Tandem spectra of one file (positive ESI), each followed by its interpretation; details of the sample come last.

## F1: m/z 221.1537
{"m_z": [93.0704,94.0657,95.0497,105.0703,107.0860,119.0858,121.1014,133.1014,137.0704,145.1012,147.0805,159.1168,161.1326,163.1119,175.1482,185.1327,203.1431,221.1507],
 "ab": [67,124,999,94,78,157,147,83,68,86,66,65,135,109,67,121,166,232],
 "label": ["C7H9+","","C6H7O+","C8H9+","C8H11+","C9H11+","C9H13+","C10H13+ (loss of C4H8O2)","","C11H13+ (loss of C3H8O2)","C10H11O+ (loss of C4H10O)","C12H15+ (loss of C2H6O2)","C12H17+ (loss of C2H4O2)","C11H15O+ (loss of C3H6O)","C13H19+ (loss of CH2O2)","C14H17+ (loss of 2 H2O)","C14H19O+ (loss of H2O)",""]}
Assignment: The ion is C14H21O2+. Retention 550 s.

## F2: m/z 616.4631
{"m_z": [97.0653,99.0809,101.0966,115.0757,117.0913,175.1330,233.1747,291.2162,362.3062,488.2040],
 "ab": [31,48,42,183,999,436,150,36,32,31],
 "label": ["","C6H11O+","C6H13O+","C6H11O2+","C6H13O2+","C9H19O3+","C12H25O4+","","",""]}
Assignment: [M+NH4]+ of C30H62O11: PPG (10), CC(O)COC(C)COC(C)COC(C)COC(C)COC(C)COC(C)COC(C)COC(C)COC(C)CO, or an isomer much like it. Retention 553 s.
Candidates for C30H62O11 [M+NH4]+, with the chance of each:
- PPG (10), CC(O)COC(C)COC(C)COC(C)COC(C)COC(C)COC(C)COC(C)COC(C)COC(C)CO: 48%
- CC(O)COC(C)COC(C)COC(C)COC(C)COCC(C)OCC(C)OCC(C)OCC(C)OCC(C)O: 10%
- something else: 42%

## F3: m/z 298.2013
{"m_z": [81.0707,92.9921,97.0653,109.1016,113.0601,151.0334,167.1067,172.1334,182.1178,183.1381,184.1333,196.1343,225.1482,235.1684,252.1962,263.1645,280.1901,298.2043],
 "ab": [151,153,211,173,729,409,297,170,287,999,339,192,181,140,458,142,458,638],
 "label": ["C6H9+","","C6H9O+","C8H13+","C6H9O2+","","C10H15O2+","C9H18NO2+","C10H16NO2+","C11H19O2+","C10H18NO2+","C11H18NO2+","C13H21O3+ (loss of C3H7NO)","","C15H26NO2+ (loss of CH2O2)","C16H23O3+ (loss of H2O + NH3)","","C16H28NO4+ precursor"]}
Assignment: The ion is C16H28NO4+. Retention 554 s.

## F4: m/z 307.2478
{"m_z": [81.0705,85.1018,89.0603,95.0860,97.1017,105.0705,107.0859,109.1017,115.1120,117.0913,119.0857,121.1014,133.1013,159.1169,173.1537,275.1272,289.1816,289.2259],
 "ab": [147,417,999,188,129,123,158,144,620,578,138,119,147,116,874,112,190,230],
 "label": ["C6H9+","C6H13+","C4H9O2+","C7H11+","C7H13+","C8H9+","C8H11+","C8H13+","C7H15O+","C6H13O2+","C9H11+","C9H13+","C10H13+","C12H15+","C10H21O2+","","",""]}
Assignment: Likely formula C16H34O5 ([M+H]+, ion C16H35O5+). Likely class: Organooxygen compounds. Retention 559 s.
Candidates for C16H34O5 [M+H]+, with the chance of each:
- CCCCOCC(C)OCC(C)OCC(C)OCC(C)O: 10%
- 1-[2-[2-[2-(2-ethoxyethoxy)ethoxy]ethoxy]ethoxy]hexane, CCCCCCOCCOCCOCCOCCOCC: 3%
- 3-[3-[3-(3-butoxypropoxy)propoxy]propoxy]propan-1-ol, CCCCOCCCOCCCOCCCOCCCO: 3%
- something else: 84%

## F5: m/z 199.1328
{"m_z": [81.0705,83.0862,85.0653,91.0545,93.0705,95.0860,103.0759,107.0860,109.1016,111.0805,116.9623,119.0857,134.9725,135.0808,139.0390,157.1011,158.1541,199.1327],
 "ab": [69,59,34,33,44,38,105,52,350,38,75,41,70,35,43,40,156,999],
 "label": ["C6H9+","C6H11+","C5H9O+","C7H7+","C7H9+","C7H11+","C5H11O2+ (loss of C6H8O)","C8H11+ (loss of C3H8O3)","C8H13+ (loss of C3H6O3)","C7H11O+ (loss of C4H8O2)","","C9H11+ (loss of C2H8O3)","","C9H11O+ (loss of C2H8O2)","","","","C11H19O3+ precursor"]}
Assignment: The ion is C11H19O3+. Retention 560 s.

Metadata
Source given for the study: environmental samples
Instrument: Q Exactive
Preparation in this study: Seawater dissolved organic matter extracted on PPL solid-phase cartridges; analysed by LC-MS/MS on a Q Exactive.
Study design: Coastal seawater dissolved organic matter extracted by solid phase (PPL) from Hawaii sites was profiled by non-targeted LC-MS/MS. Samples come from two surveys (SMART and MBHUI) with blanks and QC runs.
This injection: material: seawater dissolved organic matter (PPL extract); setting: coastal survey (SMART); extract: PPL solid phase extraction
Title: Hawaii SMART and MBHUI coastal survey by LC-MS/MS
Keywords: DOM, Hawaii, Non-targeted LC-MS/MS
